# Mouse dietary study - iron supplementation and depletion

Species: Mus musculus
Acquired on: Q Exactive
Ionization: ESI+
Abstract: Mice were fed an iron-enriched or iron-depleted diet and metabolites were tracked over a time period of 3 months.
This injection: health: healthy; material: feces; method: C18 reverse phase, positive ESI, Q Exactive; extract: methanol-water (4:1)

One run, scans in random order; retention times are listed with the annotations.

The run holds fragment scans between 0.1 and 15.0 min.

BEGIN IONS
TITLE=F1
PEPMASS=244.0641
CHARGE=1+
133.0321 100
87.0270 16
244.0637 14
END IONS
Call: Ion C10H14NO4S+; neutral C10H13NO4S, RDBE 5; structure open. RT = 2.34 min.
Assigned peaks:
87.0270 = C4H7S+ (C6H7NO4 lost)
133.0321 = C5H9O2S+ (C5H5NO2 lost)
244.0637 = C10H14NO4S+ (precursor)

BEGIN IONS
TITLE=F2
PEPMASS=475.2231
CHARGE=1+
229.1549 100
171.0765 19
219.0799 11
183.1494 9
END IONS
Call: Composition C20H35N4O7S+; not identified further. (p = 1.00). RT = 4.26 min.
Assigned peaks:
171.0765 = C7H11N2O3+
183.1494 = C10H19N2O+
219.0799 = C8H15N2O3S+
229.1549 = C11H21N2O3+

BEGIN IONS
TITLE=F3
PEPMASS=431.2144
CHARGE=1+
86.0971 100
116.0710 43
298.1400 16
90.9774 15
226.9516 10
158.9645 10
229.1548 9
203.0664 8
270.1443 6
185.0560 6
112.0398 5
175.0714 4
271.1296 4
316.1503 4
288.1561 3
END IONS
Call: Ion C18H31N4O8+, likely [M+H]+ of C18H30N4O8; structure open. Class: Polypeptides. (p = 0.99). RT = 3.27 min.
Candidates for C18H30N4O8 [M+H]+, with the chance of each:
CC(C)CC(NC(=O)C(CO)NC(=O)C(N)CC(=O)O)C(=O)N1CCCC1C(=O)O (in silico) (0.05)
CCC(C)C(NC(=O)C(CO)NC(=O)C(N)CC(=O)O)C(=O)N1CCCC1C(=O)O (in silico) (0.05)
CC(C)CC(NC(=O)C(CC(=O)O)NC(=O)C(N)CO)C(=O)N1CCCC1C(=O)O (in silico) (0.04)
other (0.86)
Assigned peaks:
86.0971 = C5H12N+
112.0398 = C5H6NO2+
116.0710 = C5H10NO2+
185.0560 = C7H9N2O4+
203.0664 = C7H11N2O5+
229.1548 = C11H21N2O3+
270.1443 = C12H20N3O4+ (C6H11NO4 lost)
298.1400 = C13H20N3O5+ (C5H11NO3 lost)

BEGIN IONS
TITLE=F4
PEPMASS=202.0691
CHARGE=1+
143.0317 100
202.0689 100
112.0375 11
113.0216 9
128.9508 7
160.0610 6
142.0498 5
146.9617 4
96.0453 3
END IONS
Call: Ion C6H13NNaO5+, likely [M+Na]+ of C6H13NO5; structure open. Class: Organooxygen compounds. (p = 0.97). RT = 0.31 min.
Candidates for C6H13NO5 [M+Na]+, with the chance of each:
Glucosamine, NC1C(O)OC(CO)C(O)C1O (0.30)
2-amino-3,4,5,6-tetrahydroxyhexanal, NC(C=O)C(O)C(O)C(O)CO (0.10)
6-iminohexane-1,2,3,4,5-pentol, N=CC(O)C(O)C(O)C(O)CO (0.03)
other (0.57)
Assigned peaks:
112.0375 = C3H7NNaO2+ (C3H6O3 lost)
113.0216 = C3H6NaO3+ (C3H7NO2 lost)
142.0498 = C6H8NO3+ (H5NaO2 lost)
143.0317 = C4H8NaO4+ (C2H5NO lost)
160.0610 = C6H10NO4+ (H3NaO lost)
202.0689 = C6H13NNaO5+ (precursor)

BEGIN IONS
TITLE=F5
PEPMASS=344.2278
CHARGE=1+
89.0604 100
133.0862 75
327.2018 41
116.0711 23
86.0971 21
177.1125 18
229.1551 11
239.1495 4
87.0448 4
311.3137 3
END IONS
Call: Composition C14H34NO8+; not identified further. Class: Organooxygen compounds. (p = 1.00). RT = 3.35 min.
Assigned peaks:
89.0604 = C4H9O2+
133.0862 = C6H13O3+
177.1125 = C8H17O4+ (C6H17NO4 lost)
239.1495 = C10H23O6+ (C4H11NO2 lost)
327.2018 = C14H31O8+ (NH3 lost)

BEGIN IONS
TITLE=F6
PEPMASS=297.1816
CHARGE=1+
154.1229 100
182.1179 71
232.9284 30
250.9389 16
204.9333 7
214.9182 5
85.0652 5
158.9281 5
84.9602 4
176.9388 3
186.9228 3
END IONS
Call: Ion C15H25N2O4+, likely [M+H]+ of C15H24N2O4; structure open. (p = 0.97). RT = 4.43 min.
Assigned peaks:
85.0652 = C5H9O+
154.1229 = C9H16NO+ (C6H9NO3 lost)
182.1179 = C10H16NO2+ (C5H9NO2 lost)

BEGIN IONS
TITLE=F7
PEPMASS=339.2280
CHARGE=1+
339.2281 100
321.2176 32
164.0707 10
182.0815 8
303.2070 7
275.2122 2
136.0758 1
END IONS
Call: Composition C18H31N2O4+; not identified further. (p = 0.99). RT = 4.92 min.
Assigned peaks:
164.0707 = C9H10NO2+ (C9H21NO2 lost)
182.0815 = C9H12NO3+ (C9H19NO lost)
275.2122 = C17H27N2O+ (CH2O2 + H2O lost)
303.2070 = C18H27N2O2+ (2 H2O lost)
321.2176 = C18H29N2O3+ (H2O lost)
339.2281 = C18H31N2O4+ (precursor)

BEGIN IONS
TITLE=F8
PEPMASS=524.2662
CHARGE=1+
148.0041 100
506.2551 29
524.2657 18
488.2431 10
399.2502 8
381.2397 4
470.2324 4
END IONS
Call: Ion C25H43NNaO7S+, likely [M+Na]+ of C25H43NO7S; structure open. Class: Steroids and steroid derivatives. (p = 0.96). RT = 4.97 min.
Candidates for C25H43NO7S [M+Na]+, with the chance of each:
CC(CC(=O)NCCS(=O)(=O)O)C1CCC2C3C(O)C(O)C4CC(O)CCC4(C)C3CCC12C (in silico) (0.10)
CC12CCC(O)CC1CC(O)C1C2CC(O)C2(C)C(CCCC(=O)NCCS(=O)(=O)O)CCC12 (0.03)
other (0.87)
Assigned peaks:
399.2502 = C23H36NaO4+ (C2H7NO3S lost)
506.2551 = C25H41NNaO6S+ (H2O lost)
524.2657 = C25H43NNaO7S+ (precursor)

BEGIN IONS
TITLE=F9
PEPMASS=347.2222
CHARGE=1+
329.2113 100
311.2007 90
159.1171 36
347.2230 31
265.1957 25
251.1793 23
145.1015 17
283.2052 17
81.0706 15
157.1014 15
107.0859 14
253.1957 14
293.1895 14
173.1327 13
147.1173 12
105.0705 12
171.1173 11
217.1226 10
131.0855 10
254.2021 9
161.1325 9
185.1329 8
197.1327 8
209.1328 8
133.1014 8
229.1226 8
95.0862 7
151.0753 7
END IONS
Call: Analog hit: Digitoxigenin | CC12CCC(O)CC1CCC1C2CCC2(C)C(C3=CC(=O)OC3)CCC12O | [M+H]+ | delta -28.0313 | -C2H4. Ion C21H31O4+, neutral C21H30O4. The formula is firmer than the structure. RT = 5.06 min.
Assigned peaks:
81.0706 = C6H9+
95.0862 = C7H11+
105.0705 = C8H9+
107.0859 = C8H11+
131.0855 = C10H11+
133.1014 = C10H13+
145.1015 = C11H13+
147.1173 = C11H15+
157.1014 = C12H13+ (C9H18O4 lost)
159.1171 = C12H15+ (C9H16O4 lost)
161.1325 = C12H17+ (C9H14O4 lost)
171.1173 = C13H15+ (C8H16O4 lost)
173.1327 = C13H17+ (C8H14O4 lost)
185.1329 = C14H17+ (C7H14O4 lost)
197.1327 = C15H17+ (C6H14O4 lost)
217.1226 = C14H17O2+ (C7H14O2 lost)
229.1226 = C15H17O2+ (C6H14O2 lost)
251.1793 = C19H23+ (C2H8O4 lost)
265.1957 = C20H25+ (CH6O4 lost)
293.1895 = C21H25O+ (3 H2O lost)
311.2007 = C21H27O2+ (2 H2O lost)
329.2113 = C21H29O3+ (H2O lost)
347.2230 = C21H31O4+ (precursor)

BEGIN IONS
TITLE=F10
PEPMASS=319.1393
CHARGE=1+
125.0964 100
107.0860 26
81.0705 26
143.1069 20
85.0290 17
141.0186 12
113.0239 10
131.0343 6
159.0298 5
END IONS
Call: Composition C14H23O8+; not identified further. (p = 0.99). RT = 3.71 min.
Assigned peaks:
81.0705 = C6H9+
85.0290 = C4H5O2+
107.0860 = C8H11+
113.0239 = C5H5O3+
125.0964 = C8H13O+ (C6H10O7 lost)
131.0343 = C5H7O4+ (C9H16O4 lost)
141.0186 = C6H5O4+ (C8H18O4 lost)
143.1069 = C8H15O2+ (C6H8O6 lost)
159.0298 = C6H7O5+ (C8H16O3 lost)

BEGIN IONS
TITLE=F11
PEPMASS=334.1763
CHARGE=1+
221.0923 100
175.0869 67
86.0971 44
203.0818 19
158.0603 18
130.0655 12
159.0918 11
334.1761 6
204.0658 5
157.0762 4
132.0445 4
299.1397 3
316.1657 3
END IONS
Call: Ion C17H24N3O4+, likely [M+H]+ of C17H23N3O4; structure open. Class: Carboxylic acids and derivatives. (p = 0.97). RT = 2.50 min.
Candidates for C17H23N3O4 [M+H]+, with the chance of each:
CC(C)CC(N)C(=O)NC(CC1C(=O)Nc2ccccc21)C(=O)O (in silico) (0.11)
other (0.89)
Assigned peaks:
86.0971 = C5H12N+
130.0655 = C9H8N+
157.0762 = C10H9N2+ (C7H15NO4 lost)
158.0603 = C10H8NO+ (C7H16N2O3 lost)
159.0918 = C10H11N2+ (C7H13NO4 lost)
175.0869 = C10H11N2O+ (C7H13NO3 lost)
203.0818 = C11H11N2O2+ (C6H13NO2 lost)
204.0658 = C11H10NO3+ (C6H14N2O lost)
221.0923 = C11H13N2O3+ (C6H11NO lost)
334.1761 = C17H24N3O4+ (precursor)

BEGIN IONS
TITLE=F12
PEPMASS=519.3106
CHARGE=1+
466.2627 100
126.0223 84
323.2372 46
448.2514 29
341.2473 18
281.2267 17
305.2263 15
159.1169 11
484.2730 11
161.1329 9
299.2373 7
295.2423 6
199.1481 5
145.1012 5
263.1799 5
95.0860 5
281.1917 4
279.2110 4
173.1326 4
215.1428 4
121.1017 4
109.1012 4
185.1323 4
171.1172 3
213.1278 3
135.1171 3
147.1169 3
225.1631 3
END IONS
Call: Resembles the [M+NH4]+ spectrum of a known compound (CC(CCC(=O)O)C1CCC2C3C(O)CC4CC(NCCS(=O)(=O)O)CCC4(C)C3CCC12C, m/z 517.3306); the precursor differs by +O -CH2. Formula C25H43NO7S, [M+NH4]+. Treat the relationship as a lead only. RT = 4.97 min.
Assigned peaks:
95.0860 = C7H11+
109.1012 = C8H13+
121.1017 = C9H13+
126.0223 = C2H8NO3S+
135.1171 = C10H15+
145.1012 = C11H13+
147.1169 = C11H15+
159.1169 = C12H15+
161.1329 = C12H17+
171.1172 = C13H15+
173.1326 = C13H17+
185.1323 = C14H17+
199.1481 = C15H19+
213.1278 = C15H17O+
215.1428 = C15H19O+
341.2473 = C23H33O2+ (C2H14N2O5S lost)
448.2514 = C25H38NO4S+ (H9NO3 lost)
466.2627 = C25H40NO5S+ (2 H2O + NH3 lost)
484.2730 = C25H42NO6S+ (H2O + NH3 lost)

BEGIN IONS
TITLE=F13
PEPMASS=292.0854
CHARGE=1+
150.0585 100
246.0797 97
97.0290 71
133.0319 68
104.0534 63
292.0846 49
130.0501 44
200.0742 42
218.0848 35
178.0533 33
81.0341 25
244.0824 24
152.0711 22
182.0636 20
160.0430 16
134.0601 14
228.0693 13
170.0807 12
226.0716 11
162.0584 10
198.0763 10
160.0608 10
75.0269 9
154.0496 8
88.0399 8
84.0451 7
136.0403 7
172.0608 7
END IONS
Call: Ion C11H18NO6S+, likely [M+H]+ of C11H17NO6S; structure open. Class: Carboxylic acids and derivatives. (p = 0.86). RT = 2.37 min.
Candidates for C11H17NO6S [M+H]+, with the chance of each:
CSCCC(NC(=O)C(=O)CCCC(=O)O)C(=O)O (in silico) (0.10)
CSCCC(NC(=O)CCCC(=O)C(=O)O)C(=O)O (in silico) (0.08)
other (0.82)
Assigned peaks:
75.0269 = C3H7S+
81.0341 = C5H5O+
84.0451 = C4H6NO+
88.0399 = C3H6NO2+
97.0290 = C5H5O2+ (C6H13NO4S lost)
104.0534 = C4H10NS+ (C7H8O6 lost)
130.0501 = C5H8NO3+ (C6H10O3S lost)
133.0319 = C5H9O2S+ (C6H9NO4 lost)
134.0601 = C8H8NO+ (C3H10O5S lost)
136.0403 = C7H6NO2+ (C4H12O4S lost)
150.0585 = C5H12NO2S+ (C6H6O4 lost)
152.0711 = C8H10NO2+ (C3H8O4S lost)
154.0496 = C7H8NO3+ (C4H10O3S lost)
160.0430 = C6H10NO2S+ (C5H8O4 lost)
160.0608 = C6H10NO4+ (C5H8O2S lost)
162.0584 = C6H12NO2S+ (C5H6O4 lost)
170.0807 = C8H12NO3+ (C3H6O3S lost)
172.0608 = C7H10NO4+ (C4H8O2S lost)
178.0533 = C6H12NO3S+ (C5H6O3 lost)
182.0636 = C9H12NOS+ (C2H6O5 lost)
198.0763 = C9H12NO4+ (C2H6O2S lost)
200.0742 = C9H14NO2S+ (C2H4O4 lost)
218.0848 = C9H16NO3S+ (C2H2O3 lost)
226.0716 = C10H12NO5+ (CH6OS lost)
228.0693 = C10H14NO3S+ (CH2O2 + H2O lost)
244.0824 = C10H14NO6+ (CH4S lost)
246.0797 = C10H16NO4S+ (CH2O2 lost)
292.0846 = C11H18NO6S+ (precursor)

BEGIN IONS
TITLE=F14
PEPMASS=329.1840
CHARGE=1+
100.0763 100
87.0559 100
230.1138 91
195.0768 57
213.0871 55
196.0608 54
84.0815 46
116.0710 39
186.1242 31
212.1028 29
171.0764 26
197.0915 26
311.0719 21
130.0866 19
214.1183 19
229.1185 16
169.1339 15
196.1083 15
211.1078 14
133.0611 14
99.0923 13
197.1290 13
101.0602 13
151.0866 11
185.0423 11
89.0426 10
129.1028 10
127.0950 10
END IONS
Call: Ion C14H25N4O5+, likely [M+H]+ of C14H24N4O5; structure open. (p = 0.96). RT = 0.40 min.
Candidates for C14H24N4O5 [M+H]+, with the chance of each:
Val-Asn-Pro, CC(C)C(N)C(=O)NC(CC(N)=O)C(=O)N1CCCC1C(=O)O (0.15)
NCCCCC(=O)NC(CC(N)=O)C(=O)N1CCCC1C(=O)O (in silico) (0.08)
other (0.77)
Assigned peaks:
84.0815 = C5H10N+
87.0559 = C3H7N2O+
99.0923 = C5H11N2+
100.0763 = C5H10NO+
101.0602 = C5H9O2+
116.0710 = C5H10NO2+
129.1028 = C6H13N2O+
130.0866 = C6H12NO2+ (C8H13N3O3 lost)
133.0611 = C4H9N2O3+ (C10H16N2O2 lost)
151.0866 = C8H11N2O+ (C6H14N2O4 lost)
169.1339 = C9H17N2O+ (C5H8N2O4 lost)
171.0764 = C7H11N2O3+ (C7H14N2O2 lost)
186.1242 = C8H16N3O2+ (C6H9NO3 lost)
195.0768 = C9H11N2O3+ (C5H14N2O2 lost)
196.0608 = C9H10NO4+ (C5H15N3O lost)
196.1083 = C9H14N3O2+ (C5H11NO3 lost)
197.1290 = C10H17N2O2+ (C4H8N2O3 lost)
211.1078 = C10H15N2O3+ (C4H10N2O2 lost)
212.1028 = C9H14N3O3+ (C5H11NO2 lost)
213.0871 = C9H13N2O4+ (C5H12N2O lost)
214.1183 = C9H16N3O3+ (C5H9NO2 lost)
229.1185 = C10H17N2O4+ (C4H8N2O lost)
230.1138 = C9H16N3O4+ (C5H9NO lost)

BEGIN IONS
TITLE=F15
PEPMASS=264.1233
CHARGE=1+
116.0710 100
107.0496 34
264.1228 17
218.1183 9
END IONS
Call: Ion C14H18NO4+, likely [M+H]+ of C14H17NO4; structure open. Class: Carboxylic acids and derivatives. (p = 1.00). RT = 4.21 min.
Candidates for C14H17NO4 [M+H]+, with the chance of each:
O=C(O)C1CCCN1C(=O)CCc1ccc(O)cc1 (in silico) (0.21)
other (0.79)
Assigned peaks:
107.0496 = C7H7O+ (C7H11NO3 lost)
116.0710 = C5H10NO2+ (C9H8O2 lost)
218.1183 = C13H16NO2+ (CH2O2 lost)
264.1228 = C14H18NO4+ (precursor)

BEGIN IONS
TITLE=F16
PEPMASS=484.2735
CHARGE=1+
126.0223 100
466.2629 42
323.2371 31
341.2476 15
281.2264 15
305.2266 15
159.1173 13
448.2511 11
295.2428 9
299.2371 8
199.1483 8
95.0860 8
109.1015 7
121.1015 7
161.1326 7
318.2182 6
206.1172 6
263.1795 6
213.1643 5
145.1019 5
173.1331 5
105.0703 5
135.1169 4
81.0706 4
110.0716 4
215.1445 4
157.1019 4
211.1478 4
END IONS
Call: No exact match. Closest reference: taurohyocholic acid, CC(CCC(=O)NCCS(=O)(=O)O)C1CCC2C3C(O)C(O)C4CC(O)CCC4(C)C3CCC12C ([M+H-H2O]+ 498.2884), shifted by -14.0157 (-CH2). That gives C25H42NO6S+. The formula is firmer than the structure. RT = 4.98 min.
Assigned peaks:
81.0706 = C6H9+
95.0860 = C7H11+
105.0703 = C8H9+
109.1015 = C8H13+
121.1015 = C9H13+
126.0223 = C2H8NO3S+
135.1169 = C10H15+
145.1019 = C11H13+
159.1173 = C12H15+
161.1326 = C12H17+
173.1331 = C13H17+
199.1483 = C15H19+
211.1478 = C16H19+
213.1643 = C16H21+
215.1445 = C15H19O+
305.2266 = C23H29+ (C2H13NO6S lost)
323.2371 = C23H31O+ (C2H11NO5S lost)
341.2476 = C23H33O2+ (C2H9NO4S lost)
448.2511 = C25H38NO4S+ (2 H2O lost)
466.2629 = C25H40NO5S+ (H2O lost)

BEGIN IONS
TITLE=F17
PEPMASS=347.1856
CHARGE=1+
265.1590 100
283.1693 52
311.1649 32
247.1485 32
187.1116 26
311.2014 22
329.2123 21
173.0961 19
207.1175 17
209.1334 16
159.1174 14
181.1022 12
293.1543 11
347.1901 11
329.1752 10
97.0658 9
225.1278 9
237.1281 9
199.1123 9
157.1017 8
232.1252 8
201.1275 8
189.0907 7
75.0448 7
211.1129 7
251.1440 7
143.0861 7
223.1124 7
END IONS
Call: Tentative composition C20H27O5+. (p = 0.88). RT = 4.25 min.
Assigned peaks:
75.0448 = C3H7O2+
97.0658 = C6H9O+
143.0861 = C11H11+
157.1017 = C12H13+ (C8H14O5 lost)
159.1174 = C12H15+ (C8H12O5 lost)
173.0961 = C12H13O+ (C8H14O4 lost)
181.1022 = C14H13+ (C6H14O5 lost)
187.1116 = C13H15O+ (C7H12O4 lost)
189.0907 = C12H13O2+ (C8H14O3 lost)
199.1123 = C14H15O+ (C6H12O4 lost)
201.1275 = C14H17O+ (C6H10O4 lost)
209.1334 = C16H17+ (C4H10O5 lost)
211.1129 = C15H15O+ (C5H12O4 lost)
225.1278 = C16H17O+ (C4H10O4 lost)
237.1281 = C17H17O+ (C3H10O4 lost)
247.1485 = C19H19+ (CH8O5 lost)
251.1440 = C18H19O+ (C2H8O4 lost)
265.1590 = C19H21O+ (CH6O4 lost)
283.1693 = C19H23O2+ (CH2O2 + H2O lost)
293.1543 = C20H21O2+ (3 H2O lost)
311.1649 = C20H23O3+ (2 H2O lost)
329.1752 = C20H25O4+ (H2O lost)
347.1901 = C20H27O5+ (precursor)

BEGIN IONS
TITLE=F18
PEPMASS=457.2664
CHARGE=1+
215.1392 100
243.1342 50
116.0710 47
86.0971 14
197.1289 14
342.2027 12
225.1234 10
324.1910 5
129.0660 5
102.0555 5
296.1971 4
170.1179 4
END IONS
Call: Ion C21H37N4O7+, likely [M+H]+ of C21H36N4O7; structure open. Class: Carboxylic acids and derivatives. (p = 0.92). RT = 4.14 min.
Candidates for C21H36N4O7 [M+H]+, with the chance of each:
CCC(C)C(NC(=O)C(N)CCC(=O)O)C(=O)NC(C(=O)N1CCCC1C(=O)O)C(C)C (in silico) (0.08)
CC(C)CC(NC(=O)C(N)CCC(=O)O)C(=O)NC(C(=O)N1CCCC1C(=O)O)C(C)C (in silico) (0.06)
other (0.86)
Assigned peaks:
86.0971 = C5H12N+
102.0555 = C4H8NO2+
116.0710 = C5H10NO2+
129.0660 = C5H9N2O2+
197.1289 = C10H17N2O2+
215.1392 = C10H19N2O3+
225.1234 = C11H17N2O3+
243.1342 = C11H19N2O4+
342.2027 = C16H28N3O5+ (C5H9NO2 lost)

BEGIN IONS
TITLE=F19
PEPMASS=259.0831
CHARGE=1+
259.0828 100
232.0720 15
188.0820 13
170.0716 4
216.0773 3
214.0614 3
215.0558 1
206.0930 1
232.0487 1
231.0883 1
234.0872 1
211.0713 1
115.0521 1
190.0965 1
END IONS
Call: Ion C12H11N4O3+, likely [M+H]+ of C12H10N4O3; structure open. Class: Pteridines and derivatives. (p = 0.97). RT = 3.51 min.
Candidates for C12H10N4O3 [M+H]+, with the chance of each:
8-methoxy-7-methyl-1H-benzo[g]pteridine-2,4-dione, COc1cc2nc3[nH]c(=O)[nH]c(=O)c3nc2cc1C (0.10)
11-hydroxylumichrome, Cc1cc2nc3[nH]c(=O)[nH]c(=O)c3nc2cc1CO (0.07)
other (0.83)
Assigned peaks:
170.0716 = C10H8N3+ (C2H3NO3 lost)
188.0820 = C10H10N3O+ (C2HNO2 lost)
214.0614 = C11H8N3O2+ (CH3NO lost)
216.0773 = C11H10N3O2+ (HNCO lost)
231.0883 = C11H11N4O2+ (CO lost)
232.0720 = C11H10N3O3+ (HCN lost)
259.0828 = C12H11N4O3+ (precursor)

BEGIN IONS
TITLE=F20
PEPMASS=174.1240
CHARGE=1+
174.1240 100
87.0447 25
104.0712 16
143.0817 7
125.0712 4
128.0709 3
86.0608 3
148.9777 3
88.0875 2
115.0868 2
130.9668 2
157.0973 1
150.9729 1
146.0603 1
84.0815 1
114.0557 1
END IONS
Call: Ion C7H16N3O2+, likely [M+H]+ of C7H15N3O2; structure open. Class: Carboxylic acids and derivatives. (p = 0.95). RT = 0.71 min.
Candidates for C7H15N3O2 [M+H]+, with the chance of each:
CN=C(NC)NCCCC(=O)O (in silico) (0.23)
other (0.77)
Assigned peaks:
86.0608 = C4H8NO+ (C3H8N2O lost)
87.0447 = C4H7O2+ (C3H9N3 lost)
88.0875 = C3H10N3+ (C4H6O2 lost)
104.0712 = C4H10NO2+ (C3H6N2 lost)
115.0868 = C5H11N2O+ (C2H5NO lost)
125.0712 = C6H9N2O+ (CH7NO lost)
128.0709 = C6H10NO2+ (CH6N2 lost)
143.0817 = C6H11N2O2+ (CH5N lost)
157.0973 = C7H13N2O2+ (NH3 lost)
174.1240 = C7H16N3O2+ (precursor)
